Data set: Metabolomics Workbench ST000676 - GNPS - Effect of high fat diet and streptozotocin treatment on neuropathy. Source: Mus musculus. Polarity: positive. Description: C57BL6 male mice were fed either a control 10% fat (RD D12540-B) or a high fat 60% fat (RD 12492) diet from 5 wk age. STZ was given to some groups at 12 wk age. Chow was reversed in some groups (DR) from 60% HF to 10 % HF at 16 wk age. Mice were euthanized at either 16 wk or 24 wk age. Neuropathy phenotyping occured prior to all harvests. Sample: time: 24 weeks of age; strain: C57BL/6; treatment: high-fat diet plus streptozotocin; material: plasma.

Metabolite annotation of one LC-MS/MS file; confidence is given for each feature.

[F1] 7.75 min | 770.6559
(184.0710 9), (250.2533 12) C17H32N+, (572.5657 4), (590.5867 28) C39H76NO2+, (752.6362 84) C45H86NO7+ loss of H2O, (770.6486 100) C45H88NO8+ precursor
ID: C45H88NO8+; most likely C45H87NO8 as [M+H]+. No structure assigned. Class: Sphingolipids. Confidence 0.98.

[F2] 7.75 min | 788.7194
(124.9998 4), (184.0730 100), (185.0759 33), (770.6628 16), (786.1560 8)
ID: Unassigned.

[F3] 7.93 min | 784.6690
(264.2686 20) C18H34N+, (586.5936 15) C40H76NO+, (604.6039 53) C40H78NO2+, (622.6135 9) C40H80NO3+, (643.5970 12), (766.6563 100) C46H88NO7+ loss of H2O,
(784.6617 39) C46H90NO8+ precursor
ID: C46H90NO8+; most likely C46H89NO8 as [M+H]+. No structure assigned. Class: Sphingolipids. Confidence 1.00.

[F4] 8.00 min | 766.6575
(252.2643 2), (264.2680 13) C18H34N+, (282.2819 1), (581.5464 2) C37H73O4+, (586.5917 7) C40H76NO+, (588.6170 4),
(604.6111 1), (625.5931 1) C43H77O2+, (749.5126 1), (766.6590 100) C46H88NO7+ precursor
ID: C46H88NO7+; most likely C46H89NO8 as [M+H-H2O]+. No structure assigned. Confidence 0.91.

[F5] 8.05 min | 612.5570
(313.2741 53) C19H37O3+, (339.2900 55) C21H39O3+, (577.5211 100) C37H69O4+ loss of H2O + NH3, (595.5297 11) C37H71O5+ loss of NH3, (612.5582 55) C37H74NO5+ precursor
ID: DG 16:0_18:1, C37H70O5, [M+NH4]+; diacylglycerol by its class-specific fragments.

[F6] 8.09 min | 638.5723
(339.2906 100) C21H39O3+, (603.5369 84) C39H71O4+ loss of H2O + NH3, (621.5473 11) C39H73O5+ loss of NH3, (638.5745 53) C39H76NO5+ precursor
ID: Level 3: DG 18:1_18:1 | C39H72O5 | [M+NH4]+.

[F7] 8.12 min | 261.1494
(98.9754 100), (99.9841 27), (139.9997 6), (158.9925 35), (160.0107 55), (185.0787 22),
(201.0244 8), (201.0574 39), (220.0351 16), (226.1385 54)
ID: Not annotated.

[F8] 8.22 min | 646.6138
(262.2529 21) C18H32N+, (264.2684 10) C18H34N+, (610.5991 9), (628.6041 100) C42H78NO2+ loss of H2O, (646.6153 44) C42H80NO3+ precursor
ID: C42H80NO3+; most likely C42H79NO3 as [M+H]+. No structure assigned. Class: Sphingolipids. Confidence 0.99.

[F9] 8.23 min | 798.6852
(264.2696 15) C18H34N+, (391.2854 13) C24H39O4+, (600.6097 12) C41H78NO+, (618.6190 45) C41H80NO2+, (636.6268 5) C41H82NO3+, (780.6732 100) C47H90NO7+ loss of H2O,
(798.6792 81) C47H92NO8+ precursor
ID: C47H92NO8+; most likely C47H91NO8 as [M+H]+. No structure assigned. Class: Sphingolipids. Confidence 1.00.

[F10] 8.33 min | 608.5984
(250.2537 35) C17H32N+, (268.2650 5) C17H34NO+, (572.5832 8), (590.5874 100) C39H76NO2+ loss of H2O, (608.5998 26) C39H78NO3+ precursor
ID: C39H78NO3+; most likely C39H77NO3 as [M+H]+. No structure assigned. Class: Sphingolipids. Confidence 0.99.

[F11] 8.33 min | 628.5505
(259.1280 4), (355.2874 8), (383.3155 29) C23H43O4+, (411.3482 37) C25H47O4+, (439.3793 10) C27H51O4+, (467.4070 37) C29H55O4+,
(495.4252 1), (495.4485 2), (611.5283 2) C37H71O6+ loss of NH3, (628.5513 100) C37H74NO6+ precursor
ID: Lipid: TG 34:0 (C37H70O6, [M+NH4]+).

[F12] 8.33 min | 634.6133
(250.2538 21) C17H32N+, (262.2546 5) C18H32N+, (264.2701 7) C18H34N+, (268.2638 4) C17H34NO+, (598.5970 8), (616.6038 100) C41H78NO2+ loss of H2O,
(617.4371 6), (634.6166 33) C41H80NO3+ precursor
ID: C41H80NO3+; most likely C41H79NO3 as [M+H]+. No structure assigned. Confidence 0.97.

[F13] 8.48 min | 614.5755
(313.2727 9) C19H37O3+, (327.2899 11) C20H39O3+, (341.3061 9) C21H41O3+, (579.5357 100) C37H71O4+ loss of H2O + NH3, (614.5714 17) C37H76NO5+ precursor
ID: Ion formula probably C37H76NO5+.

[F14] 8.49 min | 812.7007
(184.0725 7), (264.2683 13) C18H34N+, (614.6194 8) C42H80NO+, (632.6290 41) C46H80+•, (650.6476 4) C42H84NO3+, (671.6335 16) C45H83O3+,
(794.6832 100) C48H92NO7+ loss of H2O, (812.6895 54) C48H94NO8+ precursor
ID: C48H94NO8+; most likely C48H93NO8 as [M+H]+. No structure assigned. Class: Sphingolipids. Confidence 1.00.

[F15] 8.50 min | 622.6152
(252.2679 7) C17H34N+, (264.2682 50) C18H34N+, (282.2791 11) C18H36NO+, (574.5922 5) C39H76NO+ loss of CH4O2, (586.5941 18) C40H76NO+ loss of 2 H2O, (604.6030 100) C40H78NO2+ loss of H2O,
(622.6147 28) C40H80NO3+ precursor
ID: Head-group and chain ions give ceramide: Cer 18:1;O2/22:0, C40H79NO3, [M+H]+. Double-bond positions are not determined.

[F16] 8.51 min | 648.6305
(252.2676 4) C17H34N+, (264.2682 39) C18H34N+, (282.2791 7) C18H36NO+, (612.6081 13) C42H78NO+ loss of 2 H2O, (630.6191 100) C42H80NO2+ loss of H2O, (648.6295 32) C42H82NO3+ precursor
ID: Head-group and chain ions give ceramide: Cer 18:1;O2/24:1, C42H81NO3, [M+H]+. Double-bond positions are not determined.

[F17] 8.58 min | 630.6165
(252.2686 2) C17H34N+, (262.2545 4) C18H32N+, (264.2691 31) C18H34N+, (282.2732 1), (282.2868 2), (352.3659 2),
(612.6129 8), (628.6091 1), (630.6191 100) C42H80NO2+ precursor
ID: Level 4: C42H80NO2+.

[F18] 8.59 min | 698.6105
(295.2249 11) C18H31O3+, (369.3522 100) C27H45+, (663.5704 16) C45H75O3+ loss of H2O + NH3, (698.6115 74) C45H80NO4+ precursor
ID: C45H80NO4+; most likely C45H76O4 as [M+NH4]+. No structure assigned. Class: Steroids and steroid derivatives. Confidence 0.99.

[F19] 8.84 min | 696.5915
(293.2109 14) C18H29O3+, (311.2212 12) C18H31O4+, (369.3522 100) C27H45+, (581.5399 8), (679.5660 20) C45H75O4+ loss of NH3, (696.5862 34) C45H78NO4+ precursor
ID: C45H78NO4+; most likely C45H74O4 as [M+NH4]+. No structure assigned. Class: Steroids and steroid derivatives. Confidence 0.99.

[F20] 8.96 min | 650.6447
(252.2684 4) C17H34N+, (264.2687 39) C18H34N+, (282.2793 8) C18H36NO+, (614.6262 14) C42H80NO+ loss of 2 H2O, (632.6361 100) C42H82NO2+ loss of H2O, (650.6474 29) C42H84NO3+ precursor
ID: Lipid: Cer 18:1;O2/24:0 (C42H83NO3, [M+H]+). Double-bond positions are not determined.

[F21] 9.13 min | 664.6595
(264.2681 26) C18H34N+, (279.1954 6), (369.3518 14), (496.2720 5), (552.3321 5), (608.3953 7),
(628.6378 8) C43H82NO+ loss of 2 H2O, (646.6501 100) C43H84NO2+ loss of H2O, (647.5453 12), (664.6630 30) C43H86NO3+ precursor
ID: C43H86NO3+; most likely C43H85NO3 as [M+H]+. No structure assigned. Class: Sphingolipids. Confidence 0.94.

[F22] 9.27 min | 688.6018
(149.0231 8), (279.1613 6), (280.1628 6), (319.2239 6), (367.3357 6) C27H43+, (369.3525 100) C27H45+,
(391.2865 8), (392.2879 16), (393.2909 14), (671.5791 35) C47H75O2+ loss of NH3
ID: cholesteryl ester; CE 20:5; C47H74O2; [M+NH4]+.

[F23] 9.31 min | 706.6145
(303.2311 5) C20H31O2+, (367.3362 32) C27H43+, (369.3525 100) C27H45+, (671.5756 40) C47H75O2+ loss of H2O + NH3, (706.6135 36) C47H80NO3+ precursor
ID: Lipid CE 20:4;O (C47H76O3, [M+NH4]+); chains and positions are not fixed. Confidence 0.99.

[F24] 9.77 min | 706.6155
(303.2331 6) C20H31O2+, (321.2451 4), (367.3371 29) C27H43+, (369.3516 100) C27H45+, (385.3487 13) C27H45O+, (671.5754 6) C47H75O2+ loss of H2O + NH3,
(706.6142 79) C47H80NO3+ precursor
ID: Lipid CE 20:4;O (C47H76O3, [M+NH4]+); chains and positions are not fixed. Confidence 0.96.

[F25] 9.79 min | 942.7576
(285.2214 3) C20H29O+, (337.2744 10) C21H37O3+, (597.4887 17) C39H65O4+, (621.4886 33) C41H65O4+, (623.5039 33) C41H67O4+, (645.4888 12) C43H65O4+,
(647.5048 8) C43H67O4+, (925.7314 19) C61H97O6+ loss of NH3, (939.7455 3), (942.7556 100) C61H100NO6+ precursor
ID: triacylglycerol; TG 58:11; C61H96O6; [M+NH4]+.

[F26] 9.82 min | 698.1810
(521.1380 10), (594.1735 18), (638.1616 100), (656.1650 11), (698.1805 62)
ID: Not annotated.

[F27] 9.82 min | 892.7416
(311.2585 2) C19H35O3+, (547.4719 6) C35H63O4+, (571.4703 7) C37H63O4+, (573.4899 27) C37H65O4+, (595.4712 7) C39H63O4+, (597.4919 4),
(621.4890 10) C41H65O4+, (857.7055 3) C57H93O5+ loss of H2O + NH3, (875.7169 12) C57H95O6+ loss of NH3, (892.7413 100) C57H98NO6+ precursor
ID: triacylglycerol; TG 54:8; C57H94O6; [M+NH4]+.

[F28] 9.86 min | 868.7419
(261.2201 2) C18H29O+, (337.2734 2) C21H37O3+, (569.4578 2) C37H61O4+, (571.4734 24) C37H63O4+, (573.4893 27) C37H65O4+, (597.4895 23) C39H65O4+,
(599.5045 8) C39H67O4+, (833.7067 3) C55H93O5+ loss of H2O + NH3, (851.7161 21) C55H95O6+ loss of NH3, (868.7411 100) C55H98NO6+ precursor
ID: [M+NH4]+ of TG 52:6, C55H94O6 (rule-based lipid annotation).

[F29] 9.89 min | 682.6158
(297.2413 4) C18H33O3+, (367.3343 13) C27H43+, (369.3524 100) C27H45+, (385.3464 6) C27H45O+, (682.6132 52) C45H80NO3+ precursor
ID: Lipid CE 18:2;O (C45H76O3, [M+NH4]+); chains and positions are not fixed. Confidence 0.94.

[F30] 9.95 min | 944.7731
(287.2378 3) C20H31O+, (311.2375 3) C22H31O+, (337.2749 8) C21H37O3+, (599.5038 40) C39H67O4+, (623.5041 36) C41H67O4+, (625.5193 6) C41H69O4+,
(647.5048 25) C43H67O4+, (927.7476 24) C61H99O6+ loss of NH3, (941.7600 3), (944.7717 100) C61H102NO6+ precursor
ID: Level 3: TG 58:10 | C61H98O6 | [M+NH4]+.

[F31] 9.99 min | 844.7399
(545.4575 7) C35H61O4+, (547.4736 56) C35H63O4+, (549.4888 7) C35H65O4+, (571.4741 7) C37H63O4+, (573.4892 55) C37H65O4+, (575.5023 7) C37H67O4+,
(599.5061 30) C39H67O4+, (601.5200 4) C39H69O4+, (827.7155 23) C53H95O6+ loss of NH3, (844.7413 100) C53H98NO6+ precursor
ID: [M+NH4]+ of TG 50:4, C53H94O6 (rule-based lipid annotation).

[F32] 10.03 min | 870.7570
(263.2364 4) C18H31O+, (571.4735 14) C37H63O4+, (573.4879 70) C37H65O4+, (575.5035 17) C37H67O4+, (597.4898 9) C39H65O4+, (599.5039 63) C39H67O4+,
(601.5187 7) C39H69O4+, (835.7188 6) C55H95O5+ loss of H2O + NH3, (853.7315 50) C55H97O6+ loss of NH3, (870.7559 100) C55H100NO6+ precursor
ID: Level 3: TG 52:5 | C55H96O6 | [M+NH4]+.

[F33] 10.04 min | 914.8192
(59.0629 6), (88.1131 18), (599.5018 5) C39H67O4+, (601.5189 50) C39H69O4+, (603.5350 100) C39H71O4+, (610.5945 4) C42H76NO+,
(615.4993 5) C39H67O5+, (897.7494 12), (897.7820 7), (911.8969 4)
ID: Composition C58H108NO6+; not identified further. Class: Glycerolipids. Confidence 0.99.

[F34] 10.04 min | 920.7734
(287.2368 6) C20H31O+, (337.2737 9) C21H37O3+, (339.2897 4) C21H39O3+, (599.5032 47) C39H67O4+, (601.5183 39) C39H69O4+, (621.4886 16) C41H65O4+,
(623.5037 36) C41H67O4+, (625.5194 6) C41H69O4+, (903.7469 36) C59H99O6+ loss of NH3, (920.7719 100) C59H102NO6+ precursor
ID: [M+NH4]+ of TG 56:8, C59H98O6 (rule-based lipid annotation).

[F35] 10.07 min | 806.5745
(184.0735 11) C5H15NO4P+, (509.4675 2), (533.4566 3) C34H61O4+, (535.4720 10) C34H63O4+, (547.4673 2), (549.4805 3),
(561.4885 3) C36H65O4+, (563.5032 2) C36H67O4+, (577.5115 1), (806.5717 100) C46H81NO8P+ precursor
ID: PC 38:6, C46H80NO8P, [M+H]+; phosphatidylcholine by its class-specific fragments. Sum composition; the individual chains are not resolved.

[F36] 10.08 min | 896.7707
(263.2383 4) C18H31O+, (337.2751 4) C21H37O3+, (597.4906 28) C39H65O4+, (599.5046 67) C39H67O4+, (601.5196 27) C39H69O4+, (625.5170 4) C41H69O4+,
(861.7378 8) C57H97O5+ loss of H2O + NH3, (879.7470 59) C57H99O6+ loss of NH3, (893.9078 4), (896.7728 100) C57H102NO6+ precursor
ID: [M+NH4]+ of TG 54:6, C57H98O6 (rule-based lipid annotation).

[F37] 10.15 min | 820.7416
(521.4567 26) C33H61O4+, (523.4730 25) C33H63O4+, (547.4727 48) C35H63O4+, (549.4886 50) C35H65O4+, (575.5038 43) C37H67O4+, (577.5182 4) C37H69O4+,
(603.5353 6) C39H71O4+, (803.7056 4), (820.7400 100) C51H98NO6+ precursor
ID: triacylglycerol; TG 48:2; C51H94O6; [M+NH4]+. Sum composition; the individual chains are not resolved.

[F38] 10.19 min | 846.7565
(263.2366 7) C18H31O+, (547.4724 55) C35H63O4+, (549.4875 76) C35H65O4+, (573.4875 79) C37H65O4+, (575.5028 87) C37H67O4+, (577.5178 6) C37H69O4+,
(601.5195 48) C39H69O4+, (829.7309 29) C53H97O6+ loss of NH3, (844.0513 5), (846.7553 100) C53H100NO6+ precursor
ID: Level 3: TG 50:3 | C53H96O6 | [M+NH4]+.
